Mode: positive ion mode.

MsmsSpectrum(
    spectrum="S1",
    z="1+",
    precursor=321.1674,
    ions={83.0854: (23, "C6H11+"), 93.0695: (22, "C7H9+"), 95.0853: (56, "C7H11+"), 97.0647: (36, "C6H9O+"), 99.0097: 22, 99.0440: (29, "C5H7O2+"), 107.0853: (34, "C8H11+"), 109.0645: (36, "C7H9O+"), 109.1010: (35, "C8H13+"), 111.0804: (30, "C7H11O+"), 113.0594: (32, "C6H9O2+"), 115.0752: (26, "C6H11O2+"), 121.1009: (34, "C9H13+"), 123.0802: (94, "C8H11O+"), 125.0960: (25, "C8H13O+"), 137.0958: (24, "C9H13O+"), 139.0750: (22, "C8H11O2+"), 149.0958: (25, "C10H13O+"), 163.1115: (27, "C11H15O+"), 257.1059: 37, 272.1615: 23, 321.1672: (100, "C16H26NaO5+ (precursor)")}
)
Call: Ion formula C16H26NaO5+; adduct and structure open. This ion alone may not settle the call. Retention time: 12.7 min. CE 35.

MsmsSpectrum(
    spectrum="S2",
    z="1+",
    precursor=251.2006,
    ions={55.0541: (23, "C4H7+"), 57.0333: (25, "C3H5O+"), 67.0540: (69, "C5H7+"), 69.0697: (49, "C5H9+"), 71.0489: (23, "C4H7O+"), 79.0540: (29, "C6H7+"), 81.0697: (97, "C6H9+"), 83.0853: (23, "C6H11+"), 91.0540: (20, "C7H7+"), 93.0697: (55, "C7H9+"), 95.0853: (100, "C7H11+"), 97.0646: (29, "C6H9O+"), 105.0697: (19, "C8H9+"), 107.0853: (41, "C8H11+"), 109.1010: (46, "C8H13+"), 111.0802: (19, "C7H11O+"), 119.0853: (25, "C9H11+"), 121.1009: (39, "C9H13+"), 123.0802: (32, "C8H11O+"), 133.1010: (21, "C10H13+"), 135.1165: (18, "C10H15+"), 147.1167: (15, "C11H15+")}
)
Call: Ion formula C16H27O2+; adduct and structure open. Retention time: 12.8 min. CE 35.

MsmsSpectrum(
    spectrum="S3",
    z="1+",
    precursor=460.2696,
    ions={119.0853: (100, "C9H11+"), 120.0887: 5, 135.0802: (16, "C9H11O+"), 281.1380: (11, "C15H21O5+"), 415.2109: (14, "C24H31O6+")}
)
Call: Level 4: C26H38NO6+. Retention time: 13.4 min. CE 20.

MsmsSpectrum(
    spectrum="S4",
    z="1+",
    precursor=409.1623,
    ions={55.0541: (22, "C4H7+"), 57.0335: (21, "C3H5O+"), 67.0542: (24, "C5H7+"), 81.0698: (30, "C6H9+"), 93.0697: (40, "C7H9+"), 95.0853: (65, "C7H11+"), 97.0646: (65, "C6H9O+"), 99.0441: (23, "C5H7O2+"), 107.0853: (39, "C8H11+"), 109.0646: (36, "C7H9O+"), 109.1010: (56, "C8H13+"), 113.0597: (22, "C6H9O2+"), 121.1009: (38, "C9H13+"), 123.0415: (57, "C5H8NaO2+"), 123.0802: (100, "C8H11O+"), 123.1167: (23, "C9H15+"), 137.0960: (26, "C9H13O+"), 139.0750: (33, "C8H11O2+"), 179.0675: (25, "C8H12NaO3+"), 237.1108: (22, "C13H17O4+"), 336.6636: 22, 409.1622: (58, "C22H26NaO6+ (precursor)")}
)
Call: C22H26NaO6+; most likely C22H26O6 as [M+Na]+. No structure assigned. This ion alone may not settle the call. Retention time: 13.0 min. CE 45.

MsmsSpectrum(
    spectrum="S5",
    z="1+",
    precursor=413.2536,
    ions={85.0282: (19, "C4H5O2+"), 97.0645: (6, "C6H9O+"), 123.0801: (6, "C8H11O+"), 137.0955: 4, 169.0854: 4, 219.0860: (28, "C9H15O6+"), 221.1171: (100, "C13H17O3+"), 222.1203: 9, 223.0943: 3, 277.1797: (20, "C17H25O3+"), 278.1833: 3, 395.2426: (32, "C22H35O6+"), 396.2458: 5, 413.2495: (3, "C22H37O7+ (precursor)")}
)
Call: Tentative composition C22H37O7+. Retention time: 13.0 min. CE 20.

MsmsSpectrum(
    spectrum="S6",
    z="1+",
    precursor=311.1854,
    ions={57.0696: (5, "C4H9+"), 97.0646: 3, 99.0438: 3, 123.0802: (6, "C8H11O+"), 209.1170: (27, "C12H17O3+"), 237.1120: (100, "C13H17O4+"), 255.1227: (28, "C13H19O5+"), 293.1748: (7, "C17H25O4+"), 311.1850: (8, "C17H27O5+ (precursor)")}
)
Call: C17H27O5+; most likely C17H26O5 as [M+H]+. No structure assigned. Retention time: 13.2 min. CE 20.

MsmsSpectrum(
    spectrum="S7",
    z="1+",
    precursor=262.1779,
    ions={57.0333: (24, "C3H5O+"), 58.0650: (27, "C3H8N+"), 65.9368: 25, 73.0270: 25, 81.0697: (37, "C6H9+"), 97.0648: (37, "C6H9O+"), 99.0802: (30, "C6H11O+"), 101.0595: (36, "C5H9O2+"), 109.0646: (100, "C7H9O+"), 121.1011: (32, "C9H13+"), 123.0801: (44, "C8H11O+"), 127.0753: (34, "C7H11O2+"), 140.8456: 28, 166.8622: 24, 167.1210: 28, 169.0855: 29, 175.0275: 34, 185.7778: 25, 193.0948: 24, 216.2194: 25, 248.9898: 25, 253.1045: 26}
)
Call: Ion formula C14H25NNaO2+; adduct and structure open. This ion alone may not settle the call. Retention time: 12.9 min. CE 35.

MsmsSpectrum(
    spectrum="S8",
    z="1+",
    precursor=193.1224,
    ions={41.0384: (13, "C3H5+"), 43.0177: (46, "C2H3O+"), 57.0697: (100, "C4H9+"), 67.0541: (8, "C5H7+"), 79.0540: (7, "C6H7+"), 81.0697: (14, "C6H9+"), 91.0540: (11, "C7H7+"), 93.0697: (11, "C7H9+"), 95.0489: (7, "C6H7O+"), 95.0853: (9, "C7H11+"), 105.0696: (13, "C8H9+"), 107.0853: (12, "C8H11+"), 109.0645: (25, "C7H9O+"), 109.1010: (10, "C8H13+"), 119.0854: (11, "C9H11+"), 123.0801: (9, "C8H11O+"), 123.1164: (8, "C9H15+"), 133.1008: (7, "C10H13+"), 135.0800: (6, "C9H11O+"), 137.0594: (20, "C8H9O2+"), 151.1117: (6, "C10H15O+"), 193.1221: (5, "C12H17O2+ (precursor)")}
)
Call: Ion formula C12H17O2+; adduct and structure open. Retention time: 13.2 min. CE 35.

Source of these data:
Organism: Homo sapiens
MS platform: Thermo Orbitrap Fusion Lumos Tribrid
Treatment: rapamycin (mTOR inhibitor)
Material: CAR-T cells
Health: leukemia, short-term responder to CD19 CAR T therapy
Method: reversed-phase positive mode
Sample: outcome: Short term responders
Title: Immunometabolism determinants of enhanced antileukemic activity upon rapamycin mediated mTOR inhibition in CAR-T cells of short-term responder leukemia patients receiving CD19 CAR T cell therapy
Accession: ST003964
